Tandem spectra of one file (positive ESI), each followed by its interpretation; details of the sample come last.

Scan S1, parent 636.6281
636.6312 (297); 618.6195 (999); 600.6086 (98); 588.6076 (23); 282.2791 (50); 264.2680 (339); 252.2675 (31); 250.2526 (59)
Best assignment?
Head-group and chain ions give ceramide: Cer 18:1;O2/23:0, C41H81NO3, [M+H]+. Retention time: 8.7 min.
Peak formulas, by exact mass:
  636.6312: C41H82NO3+ (precursor)
  618.6195: C41H80NO2+ (loss of H2O)
  600.6086: C41H78NO+ (loss of 2 H2O)
  282.2791: C18H36NO+
  264.2680: C18H34N+
  250.2526: C17H32N+

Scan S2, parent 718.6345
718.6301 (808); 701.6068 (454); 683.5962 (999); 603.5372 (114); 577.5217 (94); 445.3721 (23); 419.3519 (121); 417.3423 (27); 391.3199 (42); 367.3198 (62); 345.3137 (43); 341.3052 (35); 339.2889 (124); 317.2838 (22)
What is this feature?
Tentative composition C45H84NO5+. Retention time: 8.8 min.
Peak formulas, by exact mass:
  718.6301: C45H84NO5+ (precursor)
  701.6068: C45H81O5+ (loss of NH3)
  683.5962: C45H79O4+ (loss of H2O + NH3)
  577.5217: C37H69O4+
  419.3519: C27H47O3+
  391.3199: C25H43O3+
  367.3198: C23H43O3+
  345.3137: C24H41O+
  339.2889: C21H39O3+

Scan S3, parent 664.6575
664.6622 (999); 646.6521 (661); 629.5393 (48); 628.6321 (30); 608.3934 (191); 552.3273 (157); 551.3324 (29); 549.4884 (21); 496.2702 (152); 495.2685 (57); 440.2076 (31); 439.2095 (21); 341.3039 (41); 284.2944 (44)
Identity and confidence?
C43H86NO3+; most likely C43H85NO3 as [M+H]+. No structure assigned. Class: Sphingolipids. (p = 0.95). Retention time: 8.8 min.
Peak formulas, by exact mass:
  664.6622: C43H86NO3+ (precursor)
  646.6521: C43H84NO2+ (loss of H2O)
  341.3039: C21H41O3+
  284.2944: C18H38NO+

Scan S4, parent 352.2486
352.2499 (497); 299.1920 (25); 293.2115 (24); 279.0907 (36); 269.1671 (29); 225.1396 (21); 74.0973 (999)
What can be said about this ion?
The ion is C20H34NO4+. (p = 0.97). Retention time: 8.9 min.
Peak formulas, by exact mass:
  352.2499: C20H34NO4+ (precursor)
  74.0973: C4H12N+

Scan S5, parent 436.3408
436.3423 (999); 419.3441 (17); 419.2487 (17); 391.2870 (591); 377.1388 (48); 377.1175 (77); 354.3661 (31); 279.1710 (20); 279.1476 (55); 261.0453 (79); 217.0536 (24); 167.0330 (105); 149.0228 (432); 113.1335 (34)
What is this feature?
C26H46NO4+; most likely C26H42O4 as [M+NH4]+. No structure assigned. Class: Benzene and substituted derivatives. (p = 0.91). Retention time: 8.9 min.
Peak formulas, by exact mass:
  436.3423: C26H46NO4+ (precursor)
  391.2870: C24H39O4+ (loss of C2H7N)
  167.0330: C8H7O4+
  149.0228: C8H5O3+
  113.1335: C8H17+

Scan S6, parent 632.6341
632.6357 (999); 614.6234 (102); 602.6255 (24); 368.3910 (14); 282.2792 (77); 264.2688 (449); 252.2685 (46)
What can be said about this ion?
The ion is C42H82NO2+. Class: Sphingolipids. (p = 1.00). Retention time: 8.9 min.
Peak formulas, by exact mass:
  632.6357: C42H82NO2+ (precursor)
  614.6234: C42H80NO+ (loss of H2O)
  602.6255: C41H80NO+ (loss of CH2O)
  282.2792: C18H36NO+
  264.2688: C18H34N+
  252.2685: C17H34N+

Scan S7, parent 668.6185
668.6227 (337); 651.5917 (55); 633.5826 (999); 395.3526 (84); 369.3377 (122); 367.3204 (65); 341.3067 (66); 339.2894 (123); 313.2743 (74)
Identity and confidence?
C41H82NO5+; most likely C41H78O5 as [M+NH4]+. No structure assigned. Class: Glycerolipids. (p = 0.98). Retention time: 8.9 min.
Peak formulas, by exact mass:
  668.6227: C41H82NO5+ (precursor)
  651.5917: C41H79O5+ (loss of NH3)
  633.5826: C41H77O4+ (loss of H2O + NH3)
  395.3526: C25H47O3+
  369.3377: C23H45O3+
  367.3204: C23H43O3+
  341.3067: C21H41O3+
  339.2894: C21H39O3+
  313.2743: C19H37O3+

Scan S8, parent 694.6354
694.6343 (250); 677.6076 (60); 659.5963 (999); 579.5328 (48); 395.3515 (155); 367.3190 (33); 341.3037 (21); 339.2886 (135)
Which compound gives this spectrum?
C43H84NO5+; most likely C43H80O5 as [M+NH4]+. No structure assigned. Class: Glycerolipids. (p = 0.99). Retention time: 8.9 min.
Peak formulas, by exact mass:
  694.6343: C43H84NO5+ (precursor)
  677.6076: C43H81O5+ (loss of NH3)
  659.5963: C43H79O4+ (loss of H2O + NH3)
  579.5328: C37H71O4+
  395.3515: C25H47O3+
  339.2886: C21H39O3+

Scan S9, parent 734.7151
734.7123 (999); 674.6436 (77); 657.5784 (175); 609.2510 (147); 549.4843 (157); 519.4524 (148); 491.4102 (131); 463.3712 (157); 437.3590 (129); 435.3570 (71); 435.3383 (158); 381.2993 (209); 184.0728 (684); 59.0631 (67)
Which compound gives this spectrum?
Unknown. Retention time: 8.9 min.

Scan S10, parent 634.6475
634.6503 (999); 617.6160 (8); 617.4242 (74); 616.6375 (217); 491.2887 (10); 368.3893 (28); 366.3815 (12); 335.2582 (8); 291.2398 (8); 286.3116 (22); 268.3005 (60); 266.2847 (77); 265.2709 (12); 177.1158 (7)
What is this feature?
The ion is C42H84NO2+. (p = 1.00). Retention time: 9.0 min.
Peak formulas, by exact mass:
  634.6503: C42H84NO2+ (precursor)
  616.6375: C42H82NO+ (loss of H2O)
  368.3893: C24H50NO+
  286.3116: C18H40NO+
  268.3005: C18H38N+
  266.2847: C18H36N+

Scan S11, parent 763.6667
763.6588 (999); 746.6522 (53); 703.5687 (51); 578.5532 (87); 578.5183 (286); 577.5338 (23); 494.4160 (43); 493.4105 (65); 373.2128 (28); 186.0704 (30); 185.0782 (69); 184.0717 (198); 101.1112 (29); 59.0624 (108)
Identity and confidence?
Not annotated. Retention time: 9.1 min.

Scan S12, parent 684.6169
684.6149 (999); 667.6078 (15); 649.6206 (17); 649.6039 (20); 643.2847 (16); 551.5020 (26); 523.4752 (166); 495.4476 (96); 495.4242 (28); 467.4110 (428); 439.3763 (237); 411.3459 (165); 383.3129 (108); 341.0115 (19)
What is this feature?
triacylglycerol; TG 38:0; C41H78O6; [M+NH4]+. Retention time: 9.1 min.
Peak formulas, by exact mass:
  684.6149: C41H82NO6+ (precursor)
  551.5020: C35H67O4+
  523.4752: C33H63O4+
  467.4110: C29H55O4+
  439.3763: C27H51O4+
  411.3459: C25H47O4+
  383.3129: C23H43O4+

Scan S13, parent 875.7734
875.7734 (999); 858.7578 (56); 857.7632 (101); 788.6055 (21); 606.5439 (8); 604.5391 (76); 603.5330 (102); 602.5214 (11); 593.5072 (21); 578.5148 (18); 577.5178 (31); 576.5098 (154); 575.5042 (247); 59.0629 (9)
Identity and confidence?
Tentative composition C55H103O7+. Retention time: 9.3 min.
Peak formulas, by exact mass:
  875.7734: C55H103O7+ (precursor)
  857.7632: C55H101O6+ (loss of H2O)
  604.5391: C39H72O4+•
  603.5330: C39H71O4+
  577.5178: C37H69O4+
  576.5098: C37H68O4+•
  575.5042: C37H67O4+

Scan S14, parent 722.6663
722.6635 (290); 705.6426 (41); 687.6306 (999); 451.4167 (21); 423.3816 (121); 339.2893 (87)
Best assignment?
C45H88NO5+; most likely C45H84O5 as [M+NH4]+. No structure assigned. Class: Glycerolipids. (p = 0.99). Retention time: 9.4 min.
Peak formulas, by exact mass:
  722.6635: C45H88NO5+ (precursor)
  705.6426: C45H85O5+ (loss of NH3)
  687.6306: C45H83O4+ (loss of H2O + NH3)
  423.3816: C27H51O3+
  339.2893: C21H39O3+

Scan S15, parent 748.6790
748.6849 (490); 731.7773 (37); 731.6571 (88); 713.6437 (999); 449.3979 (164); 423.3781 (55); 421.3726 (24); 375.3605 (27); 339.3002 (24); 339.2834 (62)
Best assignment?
C47H90NO5+; most likely C47H86O5 as [M+NH4]+. No structure assigned. Class: Glycerolipids. (p = 0.97). Retention time: 9.4 min.
Peak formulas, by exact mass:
  748.6849: C47H90NO5+ (precursor)
  731.6571: C47H87O5+ (loss of NH3)
  713.6437: C47H85O4+ (loss of H2O + NH3)
  449.3979: C29H53O3+

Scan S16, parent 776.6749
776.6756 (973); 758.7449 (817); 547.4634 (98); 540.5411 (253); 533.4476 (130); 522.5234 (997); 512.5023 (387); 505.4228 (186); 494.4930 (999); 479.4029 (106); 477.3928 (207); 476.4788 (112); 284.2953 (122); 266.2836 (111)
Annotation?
The ion is C48H90NO6+. Class: Glycerolipids. (p = 0.97). Retention time: 9.5 min.
Peak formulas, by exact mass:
  776.6756: C48H90NO6+ (precursor)
  533.4476: C33H59NO4+•
  522.5234: C34H68NO2+
  512.5023: C32H66NO3+
  505.4228: C32H57O4+
  494.4930: C32H64NO2+
  477.3928: C30H53O4+
  476.4788: C32H62NO+
  284.2953: C18H38NO+
  266.2836: C18H36N+

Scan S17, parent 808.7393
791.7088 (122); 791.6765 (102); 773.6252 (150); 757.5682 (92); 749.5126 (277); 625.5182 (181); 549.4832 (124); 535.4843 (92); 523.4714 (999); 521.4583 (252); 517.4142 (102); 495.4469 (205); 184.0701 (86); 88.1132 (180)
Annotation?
The ion is C50H98NO6+. Class: Glycerolipids. (p = 0.95). Retention time: 9.5 min.
Peak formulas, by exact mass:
  791.7088: C50H95O6+ (loss of NH3)
  523.4714: C33H63O4+
  521.4583: C33H61O4+

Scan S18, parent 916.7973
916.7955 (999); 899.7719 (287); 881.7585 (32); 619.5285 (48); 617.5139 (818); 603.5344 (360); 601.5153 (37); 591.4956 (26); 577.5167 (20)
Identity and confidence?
C57H106NO7+; most likely C57H102O7 as [M+NH4]+. No structure assigned. Class: Glycerolipids. (p = 0.97). Retention time: 9.6 min.
Peak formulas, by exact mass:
  916.7955: C57H106NO7+ (precursor)
  899.7719: C57H103O7+ (loss of NH3)
  619.5285: C39H71O5+
  617.5139: C39H69O5+
  603.5344: C39H71O4+
  601.5153: C39H69O4+

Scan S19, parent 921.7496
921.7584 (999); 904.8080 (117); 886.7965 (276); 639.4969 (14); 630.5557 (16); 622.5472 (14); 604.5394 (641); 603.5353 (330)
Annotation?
Tentative composition C57H102NaO7+. Retention time: 9.6 min.

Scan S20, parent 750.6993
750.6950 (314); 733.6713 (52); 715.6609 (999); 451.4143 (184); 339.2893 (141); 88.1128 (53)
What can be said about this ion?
C47H92NO5+; most likely C47H88O5 as [M+NH4]+. No structure assigned. Class: Glycerolipids. (p = 1.00). Retention time: 9.7 min.
Peak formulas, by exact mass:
  750.6950: C47H92NO5+ (precursor)
  733.6713: C47H89O5+ (loss of NH3)
  715.6609: C47H87O4+ (loss of H2O + NH3)
  451.4143: C29H55O3+
  339.2893: C21H39O3+

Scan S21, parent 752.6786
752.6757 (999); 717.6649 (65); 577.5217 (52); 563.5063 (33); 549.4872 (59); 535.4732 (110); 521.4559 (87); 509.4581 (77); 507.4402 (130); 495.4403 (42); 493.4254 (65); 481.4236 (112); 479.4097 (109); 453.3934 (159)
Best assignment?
The ion is C46H90NO6+. Class: Glycerolipids. (p = 1.00). Retention time: 9.7 min.
Peak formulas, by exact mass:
  752.6757: C46H90NO6+ (precursor)
  717.6649: C46H87NO4+•
  577.5217: C37H69O4+
  563.5063: C36H67O4+
  549.4872: C35H65O4+
  535.4732: C34H63O4+
  521.4559: C33H61O4+
  509.4581: C32H61O4+
  507.4402: C32H59O4+
  495.4403: C31H59O4+
  493.4254: C31H57O4+
  481.4236: C30H57O4+
  479.4097: C30H55O4+
  453.3934: C28H53O4+

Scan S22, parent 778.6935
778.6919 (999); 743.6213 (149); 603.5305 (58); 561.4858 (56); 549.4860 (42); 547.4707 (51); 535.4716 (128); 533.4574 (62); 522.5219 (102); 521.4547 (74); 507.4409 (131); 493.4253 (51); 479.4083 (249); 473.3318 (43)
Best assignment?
The ion is C48H92NO6+. Class: Glycerolipids. (p = 1.00). Retention time: 9.7 min.
Peak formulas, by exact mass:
  778.6919: C48H92NO6+ (precursor)
  603.5305: C39H71O4+
  561.4858: C36H65O4+
  549.4860: C35H65O4+
  547.4707: C35H63O4+
  535.4716: C34H63O4+
  533.4574: C34H61O4+
  522.5219: C34H68NO2+
  521.4547: C33H61O4+
  507.4409: C32H59O4+
  493.4253: C31H57O4+
  479.4083: C30H55O4+

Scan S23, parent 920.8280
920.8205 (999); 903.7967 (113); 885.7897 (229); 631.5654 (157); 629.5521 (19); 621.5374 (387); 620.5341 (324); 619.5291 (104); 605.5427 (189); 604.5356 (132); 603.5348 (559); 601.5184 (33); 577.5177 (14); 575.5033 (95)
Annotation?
The ion is C57H110NO7+. Class: Glycerolipids. (p = 0.98). Retention time: 9.8 min.
Peak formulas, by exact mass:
  920.8205: C57H110NO7+ (precursor)
  903.7967: C57H107O7+ (loss of NH3)
  885.7897: C57H105O6+ (loss of H2O + NH3)
  631.5654: C41H75O4+
  621.5374: C38H71NO5+•
  620.5341: C39H72O5+•
  619.5291: C39H71O5+
  603.5348: C39H71O4+
  575.5033: C37H67O4+

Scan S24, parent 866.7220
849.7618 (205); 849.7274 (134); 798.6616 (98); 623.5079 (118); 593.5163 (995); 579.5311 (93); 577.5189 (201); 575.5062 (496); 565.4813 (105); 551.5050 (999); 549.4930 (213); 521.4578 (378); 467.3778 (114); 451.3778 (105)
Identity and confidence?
The ion is C53H97NNaO6+. Another ion of the same compound would help confirm this. (p = 0.95). Retention time: 9.8 min.
Peak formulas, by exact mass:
  593.5163: C37H69O5+
  575.5062: C37H67O4+
  467.3778: C31H49NO2+•

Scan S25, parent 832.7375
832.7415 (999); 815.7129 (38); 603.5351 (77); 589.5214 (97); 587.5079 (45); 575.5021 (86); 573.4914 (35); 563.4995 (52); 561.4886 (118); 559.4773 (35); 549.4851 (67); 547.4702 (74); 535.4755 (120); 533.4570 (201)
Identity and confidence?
The ion is C52H98NO6+. Class: Glycerolipids. (p = 0.99). Retention time: 10.1 min.
Peak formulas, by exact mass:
  832.7415: C52H98NO6+ (precursor)
  815.7129: C52H95O6+ (loss of NH3)
  603.5351: C39H71O4+
  589.5214: C38H69O4+
  575.5021: C37H67O4+
  573.4914: C37H65O4+
  563.4995: C36H67O4+
  561.4886: C36H65O4+
  549.4851: C35H65O4+
  547.4702: C35H63O4+
  535.4755: C34H63O4+
  533.4570: C34H61O4+

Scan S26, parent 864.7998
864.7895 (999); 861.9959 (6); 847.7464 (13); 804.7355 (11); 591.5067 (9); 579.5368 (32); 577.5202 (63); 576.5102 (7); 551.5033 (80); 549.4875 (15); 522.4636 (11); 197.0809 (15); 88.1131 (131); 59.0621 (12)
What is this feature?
The ion is C54H106NO6+. Class: Glycerolipids. (p = 0.98). Retention time: 10.1 min.
Peak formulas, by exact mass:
  579.5368: C37H71O4+
  577.5202: C37H69O4+
  551.5033: C35H67O4+
  549.4875: C35H65O4+
  197.0809: C10H13O4+

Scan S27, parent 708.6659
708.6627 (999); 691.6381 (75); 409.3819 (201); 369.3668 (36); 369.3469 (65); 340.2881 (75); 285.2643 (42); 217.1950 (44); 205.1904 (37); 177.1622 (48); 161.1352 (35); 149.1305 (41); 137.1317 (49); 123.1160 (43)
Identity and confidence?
The ion is C48H86NO2+. (p = 1.00). Retention time: 10.2 min.
Peak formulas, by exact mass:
  708.6627: C48H86NO2+ (precursor)
  691.6381: C48H83O2+ (loss of NH3)
  409.3819: C30H49+
  217.1950: C16H25+
  137.1317: C10H17+
  123.1160: C9H15+

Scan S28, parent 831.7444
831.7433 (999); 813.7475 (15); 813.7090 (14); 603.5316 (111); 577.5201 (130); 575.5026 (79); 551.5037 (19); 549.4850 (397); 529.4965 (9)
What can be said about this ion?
C53H99O6+; most likely C53H98O6 as [M+H]+. No structure assigned. Class: Glycerolipids. (p = 0.93). Retention time: 10.4 min.
Peak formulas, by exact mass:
  831.7433: C53H99O6+ (precursor)
  603.5316: C39H71O4+
  577.5201: C37H69O4+
  575.5026: C37H67O4+
  551.5037: C35H67O4+
  549.4850: C35H65O4+

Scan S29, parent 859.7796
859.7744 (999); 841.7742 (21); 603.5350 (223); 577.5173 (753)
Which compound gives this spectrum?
C55H103O6+; most likely C55H102O6 as [M+H]+. No structure assigned. Class: Glycerolipids. (p = 0.98). Retention time: 10.6 min.
Peak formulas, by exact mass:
  859.7744: C55H103O6+ (precursor)
  603.5350: C39H71O4+
  577.5173: C37H69O4+

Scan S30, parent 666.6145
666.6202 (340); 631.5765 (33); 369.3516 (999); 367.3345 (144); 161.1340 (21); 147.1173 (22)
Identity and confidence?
The ion is C45H80NO2+. Class: Steroids and steroid derivatives. (p = 1.00). Retention time: 10.7 min.
Peak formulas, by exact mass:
  666.6202: C45H80NO2+ (precursor)
  369.3516: C27H45+
  367.3345: C27H43+

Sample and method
Source: Homo sapiens
Genotype: PNPLA3 I148M variant overexpression
Material: HuH-7_Lok liver cell line cells
Treatment: BSA-oleate
Dose: 200 µM oleate for 24 h
Medium: delipidated serum DMEM
Strain: HuH-7_Lok
Title: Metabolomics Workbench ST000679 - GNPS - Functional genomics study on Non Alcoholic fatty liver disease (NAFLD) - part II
